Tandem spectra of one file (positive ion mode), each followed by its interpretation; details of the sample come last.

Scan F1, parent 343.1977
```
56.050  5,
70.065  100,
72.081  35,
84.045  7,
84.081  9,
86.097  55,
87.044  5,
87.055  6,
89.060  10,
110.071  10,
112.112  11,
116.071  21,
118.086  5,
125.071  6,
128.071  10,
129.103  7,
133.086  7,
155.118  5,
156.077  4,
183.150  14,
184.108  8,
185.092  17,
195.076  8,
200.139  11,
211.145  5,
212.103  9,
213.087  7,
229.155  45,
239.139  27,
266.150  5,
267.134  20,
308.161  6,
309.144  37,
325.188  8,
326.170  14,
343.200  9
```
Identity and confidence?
C15H27N4O5+; most likely C15H26N4O5 as [M+H]+. No structure assigned. RT 1.0 min.
Peak formulas, by exact mass: 343.200: precursor | 326.170: C15H24N3O5+ (loss of NH3) | 325.188: C15H25N4O4+ (loss of H2O) | 308.161: C15H22N3O4+ (loss of H2O + NH3) | 267.134: C13H19N2O4+ (loss of C2H8N2O) | 266.150: C13H20N3O3+ (loss of C2H7NO2) | 239.139: C12H19N2O3+ | 229.155: C11H21N2O3+ | 213.087: C9H13N2O4+ | 212.103: C9H14N3O3+ | 211.145: C11H19N2O2+ | 200.139: C9H18N3O2+ | 195.076: C9H11N2O3+ | 185.092: C8H13N2O3+ | 184.108: C8H14N3O2+ | 183.150: C10H19N2O+ | 156.077: C6H10N3O2+ | 155.118: C8H15N2O+ | 133.086: C6H13O3+ | 129.103: C6H13N2O+ | 128.071: C6H10NO2+ | 125.071: C6H9N2O+ | 118.086: C5H12NO2+ | 116.071: C5H10NO2+ | 112.112: C7H14N+ | 110.071: C5H8N3+ | 89.060: C4H9O2+ | 87.055: C3H7N2O+ | 87.044: C4H7O2+ | 86.097: C5H12N+ | 84.081: C5H10N+ | 84.045: C4H6NO+ | 72.081: C4H10N+ | 70.065: C4H8N+ | 56.050: C3H6N+

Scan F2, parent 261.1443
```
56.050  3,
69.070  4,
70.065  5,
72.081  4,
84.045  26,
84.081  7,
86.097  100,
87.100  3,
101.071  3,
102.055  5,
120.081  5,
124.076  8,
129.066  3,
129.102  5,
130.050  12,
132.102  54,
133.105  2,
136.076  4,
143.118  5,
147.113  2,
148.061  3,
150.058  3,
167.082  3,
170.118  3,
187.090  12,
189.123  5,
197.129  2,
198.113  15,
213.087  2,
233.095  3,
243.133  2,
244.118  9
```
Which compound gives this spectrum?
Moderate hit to gamma-Glutamylleucine, CC(C)CC(NC(=O)CCC(N)C(=O)O)C(=O)O; C11H20N2O5 as [M+H]+. The formula is firmer than the structure. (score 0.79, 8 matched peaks). RT 0.9 min.
Peak formulas, by exact mass: 244.118: C11H18NO5+ (loss of NH3) | 243.133: C11H19N2O4+ (loss of H2O) | 198.113: C10H16NO3+ (loss of CH5NO2) | 170.118: C9H16NO2+ (loss of C2H5NO3) | 132.102: C6H14NO2+ | 130.050: C5H8NO3+ | 102.055: C4H8NO2+ | 86.097: C5H12N+ | 84.045: C4H6NO+ | 56.050: C3H6N+

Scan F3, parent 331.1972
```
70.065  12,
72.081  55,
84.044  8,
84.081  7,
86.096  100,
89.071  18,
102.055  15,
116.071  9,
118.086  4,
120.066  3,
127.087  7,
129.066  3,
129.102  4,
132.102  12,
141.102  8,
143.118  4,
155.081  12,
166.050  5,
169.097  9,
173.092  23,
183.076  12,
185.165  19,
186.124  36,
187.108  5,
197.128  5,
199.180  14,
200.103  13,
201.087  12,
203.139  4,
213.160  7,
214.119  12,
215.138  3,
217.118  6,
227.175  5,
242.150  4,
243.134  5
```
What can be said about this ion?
C14H27N4O5+; most likely C14H26N4O5 as [M+H]+. No structure assigned. RT 0.8 min.
Peak formulas, by exact mass: 243.134: C11H19N2O4+ (loss of C3H8N2O) | 242.150: C11H20N3O3+ (loss of C3H7NO2) | 227.175: C12H23N2O2+ | 217.118: C9H17N2O4+ | 214.119: C9H16N3O3+ | 213.160: C11H21N2O2+ | 201.087: C8H13N2O4+ | 200.103: C8H14N3O3+ | 199.180: C11H23N2O+ | 197.128: C10H17N2O2+ | 187.108: C8H15N2O3+ | 186.124: C8H16N3O2+ | 185.165: C10H21N2O+ | 183.076: C8H11N2O3+ | 173.092: C7H13N2O3+ | 169.097: C8H13N2O2+ | 166.050: C8H8NO3+ | 155.081: C7H11N2O2+ | 141.102: C7H13N2O+ | 132.102: C6H14NO2+ | 129.102: C6H13N2O+ | 127.087: C6H11N2O+ | 118.086: C5H12NO2+ | 116.071: C5H10NO2+ | 102.055: C4H8NO2+ | 89.071: C3H9N2O+ | 86.096: C5H12N+ | 84.081: C5H10N+ | 84.044: C4H6NO+ | 72.081: C4H10N+ | 70.065: C4H8N+

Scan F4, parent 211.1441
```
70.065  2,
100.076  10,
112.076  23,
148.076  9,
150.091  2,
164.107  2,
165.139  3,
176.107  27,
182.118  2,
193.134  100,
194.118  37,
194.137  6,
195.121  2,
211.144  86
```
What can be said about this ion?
The ion is C11H19N2O2+. RT 0.9 min.
Peak formulas, by exact mass: 211.144: precursor | 194.118: C11H16NO2+ (loss of NH3) | 193.134: C11H17N2O+ (loss of H2O) | 176.107: C11H14NO+ (loss of H2O + NH3) | 148.076: C9H10NO+ (loss of C2H9NO) | 112.076: C6H10NO+ (loss of C5H9NO) | 100.076: C5H10NO+

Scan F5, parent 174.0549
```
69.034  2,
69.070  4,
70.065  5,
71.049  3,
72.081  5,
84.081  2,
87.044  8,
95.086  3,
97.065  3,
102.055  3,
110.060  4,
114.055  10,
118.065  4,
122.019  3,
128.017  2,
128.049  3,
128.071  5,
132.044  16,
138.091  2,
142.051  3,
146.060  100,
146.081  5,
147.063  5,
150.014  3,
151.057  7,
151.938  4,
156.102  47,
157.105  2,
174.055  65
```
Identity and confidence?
The ion is C10H8NO2+. RT 1.1 min.
Possible structures for C10H9NO3 [M+H-H2O]+ (probability): (2-oxo-2,3-dihydro-1H-indol-3-yl)acetic acid, O=C(O)CC1C(O)=Nc2ccccc21 (0.10) | other (0.90)
Peak formulas, by exact mass: 174.055: precursor | 146.060: C9H8NO+ (loss of CO) | 132.044: C8H6NO+ (loss of C2H2O) | 118.065: C8H8N+ (loss of C2O2)

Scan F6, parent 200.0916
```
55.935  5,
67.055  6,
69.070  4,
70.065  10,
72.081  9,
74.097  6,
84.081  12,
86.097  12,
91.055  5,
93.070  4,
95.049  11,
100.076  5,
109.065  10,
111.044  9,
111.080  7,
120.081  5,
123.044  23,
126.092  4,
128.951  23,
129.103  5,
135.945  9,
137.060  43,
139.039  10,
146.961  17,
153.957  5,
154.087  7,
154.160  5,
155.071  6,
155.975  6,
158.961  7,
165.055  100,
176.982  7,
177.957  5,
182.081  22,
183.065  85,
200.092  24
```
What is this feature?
The ion is C9H14NO4+. RT 0.8 min.
Peak formulas, by exact mass: 200.092: precursor | 183.065: C9H11O4+ (loss of NH3) | 182.081: C9H12NO3+ (loss of H2O) | 165.055: C9H9O3+ (loss of H2O + NH3) | 155.071: C8H11O3+ (loss of CH3NO) | 154.087: C8H12NO2+ (loss of CH2O2) | 139.039: C7H7O3+ (loss of C2H7NO) | 137.060: C8H9O2+ (loss of CH5NO2) | 123.044: C7H7O2+ (loss of C2H7NO2) | 111.080: C7H11O+ (loss of C2H3NO3) | 111.044: C6H7O2+ (loss of C3H7NO2) | 109.065: C7H9O+ (loss of C2H5NO3) | 95.049: C6H7O+ | 93.070: C7H9+ | 91.055: C7H7+ | 69.070: C5H9+ | 67.055: C5H7+

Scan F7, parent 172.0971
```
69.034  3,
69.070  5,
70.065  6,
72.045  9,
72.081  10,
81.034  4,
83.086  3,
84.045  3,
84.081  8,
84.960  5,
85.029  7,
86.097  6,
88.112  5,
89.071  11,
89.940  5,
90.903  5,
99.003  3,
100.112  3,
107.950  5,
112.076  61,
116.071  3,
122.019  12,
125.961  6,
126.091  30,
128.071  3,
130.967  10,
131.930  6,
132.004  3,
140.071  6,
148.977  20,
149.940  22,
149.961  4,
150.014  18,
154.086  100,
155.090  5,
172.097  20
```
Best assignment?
The ion is C8H14NO3+. RT 1.0 min.
Peak formulas, by exact mass: 172.097: precursor | 154.086: C8H12NO2+ (loss of H2O) | 140.071: C7H10NO2+ (loss of CH4O) | 126.091: C7H12NO+ (loss of CH2O2) | 112.076: C6H10NO+ (loss of C2H4O2) | 88.112: C5H14N+ (loss of C3O3) | 86.097: C5H12N+ (loss of C3H2O3) | 85.029: C4H5O2+ (loss of C4H9NO) | 84.081: C5H10N+ (loss of C3H4O3) | 72.081: C4H10N+ | 72.045: C3H6NO+ | 70.065: C4H8N+ | 69.070: C5H9+

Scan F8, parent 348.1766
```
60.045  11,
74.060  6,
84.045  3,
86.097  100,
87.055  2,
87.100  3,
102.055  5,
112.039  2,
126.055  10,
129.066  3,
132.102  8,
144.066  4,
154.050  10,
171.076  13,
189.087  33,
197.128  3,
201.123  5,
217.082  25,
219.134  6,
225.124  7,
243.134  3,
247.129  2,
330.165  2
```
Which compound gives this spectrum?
C14H26N3O7+; most likely C14H25N3O7 as [M+H]+. No structure assigned. RT 0.9 min.
Peak formulas, by exact mass: 225.124: C11H17N2O3+ | 219.134: C9H19N2O4+ | 217.082: C8H13N2O5+ | 201.123: C9H17N2O3+ | 189.087: C7H13N2O4+ | 171.076: C7H11N2O3+ | 154.050: C7H8NO3+ | 132.102: C6H14NO2+ | 126.055: C6H8NO2+ | 102.055: C4H8NO2+ | 86.097: C5H12N+ | 74.060: C3H8NO+ | 60.045: C2H6NO+

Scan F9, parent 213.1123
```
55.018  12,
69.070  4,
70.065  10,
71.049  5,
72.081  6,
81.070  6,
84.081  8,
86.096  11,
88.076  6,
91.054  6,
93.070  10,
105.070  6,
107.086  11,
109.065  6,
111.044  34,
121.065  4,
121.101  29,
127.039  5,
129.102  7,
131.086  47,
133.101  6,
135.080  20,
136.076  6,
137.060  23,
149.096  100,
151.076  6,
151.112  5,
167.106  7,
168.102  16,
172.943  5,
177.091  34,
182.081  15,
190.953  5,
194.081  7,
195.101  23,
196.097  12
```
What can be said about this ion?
Formula only (level 4): C11H16O4, [M+H]+. RT 1.2 min.
Peak formulas, by exact mass: 195.101: C11H15O3+ (loss of H2O) | 177.091: C11H13O2+ (loss of 2 H2O) | 167.106: C10H15O2+ (loss of CH2O2) | 151.112: C10H15O+ (loss of CH2O3) | 151.076: C9H11O2+ (loss of C2H6O2) | 149.096: C10H13O+ (loss of CH2O2 + H2O) | 137.060: C8H9O2+ (loss of C3H8O2) | 135.080: C9H11O+ (loss of C2H6O3) | 133.101: C10H13+ (loss of CH4O4) | 131.086: C10H11+ (loss of CH6O4) | 127.039: C6H7O3+ (loss of C5H10O) | 121.101: C9H13+ (loss of C2H4O4) | 121.065: C8H9O+ (loss of C3H8O3) | 111.044: C6H7O2+ | 109.065: C7H9O+ | 107.086: C8H11+ | 105.070: C8H9+ | 93.070: C7H9+ | 91.054: C7H7+ | 81.070: C6H9+ | 71.049: C4H7O+ | 69.070: C5H9+ | 55.018: C3H3O+

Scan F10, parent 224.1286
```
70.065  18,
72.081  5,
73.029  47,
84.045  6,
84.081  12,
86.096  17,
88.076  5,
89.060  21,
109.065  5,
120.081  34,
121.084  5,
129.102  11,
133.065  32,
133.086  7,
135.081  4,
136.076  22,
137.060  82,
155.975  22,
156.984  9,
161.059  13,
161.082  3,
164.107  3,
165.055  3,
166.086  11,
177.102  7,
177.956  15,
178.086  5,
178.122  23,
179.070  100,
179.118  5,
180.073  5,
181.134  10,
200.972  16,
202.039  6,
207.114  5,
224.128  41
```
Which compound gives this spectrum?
The ion is C12H18NO3+. RT 1.0 min.
Peak formulas, by exact mass: 224.128: precursor | 179.070: C10H11O3+ (loss of C2H7N) | 178.122: C11H16NO+ (loss of CH2O2) | 178.086: C10H12NO2+ (loss of C2H6O) | 166.086: C9H12NO2+ (loss of C3H6O) | 161.059: C10H9O2+ (loss of C2H9NO) | 137.060: C8H9O2+ (loss of C4H9NO) | 136.076: C8H10NO+ (loss of C4H8O2) | 135.081: C9H11O+ (loss of C3H7NO2) | 133.065: C9H9O+ (loss of C3H9NO2) | 120.081: C8H10N+ | 109.065: C7H9O+ | 88.076: C4H10NO+ | 86.096: C5H12N+ | 84.081: C5H10N+ | 84.045: C4H6NO+ | 73.029: C3H5O2+ | 72.081: C4H10N+ | 70.065: C4H8N+

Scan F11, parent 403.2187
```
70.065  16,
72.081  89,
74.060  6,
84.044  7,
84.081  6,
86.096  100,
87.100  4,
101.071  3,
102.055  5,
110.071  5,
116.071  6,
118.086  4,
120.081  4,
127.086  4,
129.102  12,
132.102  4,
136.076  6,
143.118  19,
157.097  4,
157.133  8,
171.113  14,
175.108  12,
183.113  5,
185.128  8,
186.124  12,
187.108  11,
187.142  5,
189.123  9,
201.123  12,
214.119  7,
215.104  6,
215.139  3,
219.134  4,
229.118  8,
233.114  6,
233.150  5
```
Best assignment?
C17H31N4O7+; most likely C17H30N4O7 as [M+H]+. No structure assigned. RT 1.4 min.
Possible structures for C17H30N4O7 [M+H]+ (probability): CC(C)CC(NC(=O)CN)C(=O)NC(C(=O)NC(CC(=O)O)C(=O)O)C(C)C (in silico) (0.07) | CCC(C)C(NC(=O)CN)C(=O)NC(C(=O)NC(CC(=O)O)C(=O)O)C(C)C (in silico) (0.04) | other (0.89)
Peak formulas, by exact mass: 233.150: C10H21N2O4+ | 233.114: C9H17N2O5+ | 229.118: C10H17N2O4+ | 219.134: C9H19N2O4+ | 215.104: C9H15N2O4+ | 214.119: C9H16N3O3+ | 201.123: C9H17N2O3+ | 189.123: C8H17N2O3+ | 187.108: C8H15N2O3+ | 186.124: C8H16N3O2+ | 185.128: C9H17N2O2+ | 183.113: C9H15N2O2+ | 175.108: C7H15N2O3+ | 171.113: C8H15N2O2+ | 157.133: C8H17N2O+ | 157.097: C7H13N2O2+ | 143.118: C7H15N2O+ | 136.076: C8H10NO+ | 132.102: C6H14NO2+ | 129.102: C6H13N2O+ | 118.086: C5H12NO2+ | 116.071: C5H10NO2+ | 110.071: C5H8N3+ | 102.055: C4H8NO2+ | 86.096: C5H12N+ | 84.081: C5H10N+ | 84.044: C4H6NO+ | 74.060: C3H8NO+ | 72.081: C4H10N+ | 70.065: C4H8N+

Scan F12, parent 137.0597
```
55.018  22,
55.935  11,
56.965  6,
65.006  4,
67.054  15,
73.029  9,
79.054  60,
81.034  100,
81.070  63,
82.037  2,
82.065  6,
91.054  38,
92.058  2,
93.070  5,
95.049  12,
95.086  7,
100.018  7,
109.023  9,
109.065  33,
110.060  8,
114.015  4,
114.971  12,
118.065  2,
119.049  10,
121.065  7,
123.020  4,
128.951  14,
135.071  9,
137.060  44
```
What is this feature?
The ion is C8H9O2+. RT 1.0 min.
Peak formulas, by exact mass: 137.060: precursor | 119.049: C8H7O+ (loss of H2O) | 109.065: C7H9O+ (loss of CO) | 95.049: C6H7O+ (loss of C2H2O) | 93.070: C7H9+ (loss of CO2) | 91.054: C7H7+ (loss of CH2O2) | 81.070: C6H9+ (loss of C2O2) | 81.034: C5H5O+ (loss of C3H4O) | 79.054: C6H7+ (loss of C2H2O2) | 73.029: C3H5O2+ (loss of C5H4) | 67.054: C5H7+ (loss of C3H2O2) | 55.018: C3H3O+ (loss of C5H6O)

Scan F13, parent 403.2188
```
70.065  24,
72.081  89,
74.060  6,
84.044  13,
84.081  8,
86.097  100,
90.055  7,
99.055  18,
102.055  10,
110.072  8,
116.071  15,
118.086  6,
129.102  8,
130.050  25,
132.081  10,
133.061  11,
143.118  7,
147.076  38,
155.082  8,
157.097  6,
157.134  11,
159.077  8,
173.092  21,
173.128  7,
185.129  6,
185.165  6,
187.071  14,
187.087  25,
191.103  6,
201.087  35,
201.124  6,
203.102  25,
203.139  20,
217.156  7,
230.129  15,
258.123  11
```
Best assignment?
C17H31N4O7+; most likely C17H30N4O7 as [M+H]+. No structure assigned. RT 1.0 min.
Peak formulas, by exact mass: 258.123: C14H16N3O2+ | 230.129: C15H18O2+• | 217.156: C10H21N2O3+ | 203.139: C9H19N2O3+ | 203.102: C8H15N2O4+ | 201.124: C9H17N2O3+ | 201.087: C8H13N2O4+ | 191.103: C7H15N2O4+ | 187.087: C11H11N2O+ | 187.071: C7H11N2O4+ | 185.165: C10H21N2O+ | 185.129: C9H17N2O2+ | 173.128: C8H17N2O2+ | 173.092: C7H13N2O3+ | 159.077: C6H11N2O3+ | 157.134: C8H17N2O+ | 157.097: C7H13N2O2+ | 155.082: C7H11N2O2+ | 147.076: C5H11N2O3+ | 143.118: C7H15N2O+ | 133.061: C4H9N2O3+ | 132.081: C9H10N+ | 130.050: C5H8NO3+ | 129.102: C6H13N2O+ | 118.086: C5H12NO2+ | 116.071: C5H10NO2+ | 110.072: C5H8N3+ | 102.055: C4H8NO2+ | 99.055: C4H7N2O+ | 90.055: C3H8NO2+ | 86.097: C5H12N+ | 84.081: C5H10N+ | 84.044: C4H6NO+ | 74.060: C3H8NO+ | 72.081: C4H10N+ | 70.065: C4H8N+

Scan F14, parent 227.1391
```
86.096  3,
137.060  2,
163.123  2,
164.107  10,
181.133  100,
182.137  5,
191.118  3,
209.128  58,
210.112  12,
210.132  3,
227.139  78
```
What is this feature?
C11H19N2O3+; most likely C11H18N2O3 as [M+H]+. No structure assigned. RT 1.4 min.
Peak formulas, by exact mass: 227.139: precursor | 210.112: C11H16NO3+ (loss of NH3) | 209.128: C11H17N2O2+ (loss of H2O) | 181.133: C10H17N2O+ (loss of CH2O2) | 164.107: C10H14NO+ (loss of CH5NO2)

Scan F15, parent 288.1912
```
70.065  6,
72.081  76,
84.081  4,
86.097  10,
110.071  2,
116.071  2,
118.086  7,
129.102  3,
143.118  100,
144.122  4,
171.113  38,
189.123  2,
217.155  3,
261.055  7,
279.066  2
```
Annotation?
C13H26N3O4+; most likely C13H25N3O4 as [M+H]+. No structure assigned. RT 0.9 min.
Possible structures for C13H25N3O4 [M+H]+ (probability): Ala-Val-Val, CC(N)C(=O)NC(C(=O)NC(C(=O)O)C(C)C)C(C)C (0.35) | Val-Ala-Val, CC(NC(=O)C(N)C(C)C)C(=O)NC(C(=O)O)C(C)C (0.04) | other (0.61)
Peak formulas, by exact mass: 171.113: C8H15N2O2+ | 143.118: C7H15N2O+ | 118.086: C5H12NO2+ | 86.097: C5H12N+ | 84.081: C5H10N+ | 72.081: C4H10N+ | 70.065: C4H8N+

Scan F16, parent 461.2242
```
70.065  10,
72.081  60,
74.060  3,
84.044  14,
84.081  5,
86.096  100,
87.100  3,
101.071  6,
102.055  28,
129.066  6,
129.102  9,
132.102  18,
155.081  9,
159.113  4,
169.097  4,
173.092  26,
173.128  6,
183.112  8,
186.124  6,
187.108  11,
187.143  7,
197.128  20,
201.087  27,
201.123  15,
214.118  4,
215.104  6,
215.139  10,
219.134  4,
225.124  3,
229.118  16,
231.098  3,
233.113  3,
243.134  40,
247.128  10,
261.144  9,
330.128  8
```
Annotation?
C19H33N4O9+; most likely C19H32N4O9 as [M+H]+. No structure assigned. RT 1.4 min.
Peak formulas, by exact mass: 330.128: C13H20N3O7+ | 261.144: C11H21N2O5+ | 247.128: C10H19N2O5+ | 243.134: C11H19N2O4+ | 229.118: C10H17N2O4+ | 215.139: C10H19N2O3+ | 214.118: C9H16N3O3+ | 201.123: C9H17N2O3+ | 201.087: C8H13N2O4+ | 197.128: C10H17N2O2+ | 187.143: C9H19N2O2+ | 187.108: C8H15N2O3+ | 186.124: C8H16N3O2+ | 183.112: C9H15N2O2+ | 173.128: C8H17N2O2+ | 173.092: C7H13N2O3+ | 159.113: C7H15N2O2+ | 155.081: C7H11N2O2+ | 132.102: C6H14NO2+ | 129.102: C6H13N2O+ | 129.066: C5H9N2O2+ | 102.055: C4H8NO2+ | 101.071: C4H9N2O+ | 86.096: C5H12N+ | 84.081: C5H10N+ | 84.044: C4H6NO+ | 72.081: C4H10N+ | 70.065: C4H8N+

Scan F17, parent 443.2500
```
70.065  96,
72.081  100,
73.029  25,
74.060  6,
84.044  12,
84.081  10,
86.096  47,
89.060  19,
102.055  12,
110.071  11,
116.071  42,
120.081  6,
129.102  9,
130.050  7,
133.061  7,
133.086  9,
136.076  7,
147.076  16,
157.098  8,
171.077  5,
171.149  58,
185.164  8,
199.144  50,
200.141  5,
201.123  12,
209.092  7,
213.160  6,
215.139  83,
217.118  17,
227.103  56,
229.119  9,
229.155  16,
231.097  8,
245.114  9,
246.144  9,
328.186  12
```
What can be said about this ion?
C20H35N4O7+; most likely C20H34N4O7 as [M+H]+. No structure assigned. RT 1.3 min.
Possible structures for C20H34N4O7 [M+H]+ (probability): CC(C)C(N)C(=O)NC(C(=O)NC(CCC(=O)O)C(=O)N1CCCC1C(=O)O)C(C)C (in silico) (0.18) | other (0.82)
Peak formulas, by exact mass: 328.186: C15H26N3O5+ | 246.144: C10H20N3O4+ | 245.114: C10H17N2O5+ | 231.097: C9H15N2O5+ | 229.155: C11H21N2O3+ | 229.119: C10H17N2O4+ | 227.103: C10H15N2O4+ | 217.118: C9H17N2O4+ | 215.139: C10H19N2O3+ | 213.160: C11H21N2O2+ | 209.092: C10H13N2O3+ | 201.123: C9H17N2O3+ | 199.144: C10H19N2O2+ | 185.164: C10H21N2O+ | 171.149: C9H19N2O+ | 171.077: C7H11N2O3+ | 157.098: C7H13N2O2+ | 147.076: C5H11N2O3+ | 136.076: C8H10NO+ | 133.086: C6H13O3+ | 133.061: C4H9N2O3+ | 130.050: C5H8NO3+ | 129.102: C6H13N2O+ | 120.081: C8H10N+ | 116.071: C5H10NO2+ | 110.071: C5H8N3+ | 102.055: C4H8NO2+ | 89.060: C4H9O2+ | 86.096: C5H12N+ | 84.081: C5H10N+ | 84.044: C4H6NO+ | 74.060: C3H8NO+ | 73.029: C3H5O2+ | 72.081: C4H10N+ | 70.065: C4H8N+

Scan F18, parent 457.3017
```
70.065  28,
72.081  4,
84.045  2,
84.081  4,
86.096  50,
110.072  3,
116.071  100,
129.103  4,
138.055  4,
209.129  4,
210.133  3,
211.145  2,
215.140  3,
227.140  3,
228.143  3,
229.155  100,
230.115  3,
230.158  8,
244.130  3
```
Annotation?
The ion is C22H41N4O6+. Likely class: Carboxylic acids and derivatives. RT 0.8 min.
Peak formulas, by exact mass: 229.155: C11H21N2O3+ | 116.071: C5H10NO2+ | 86.096: C5H12N+ | 70.065: C4H8N+

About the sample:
Source given for the study: environmental samples
Acquired on: Q Exactive
Preparation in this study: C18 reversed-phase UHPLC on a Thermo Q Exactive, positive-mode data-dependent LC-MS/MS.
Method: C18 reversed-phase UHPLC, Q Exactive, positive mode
Study: EMP 500 Metabolomics
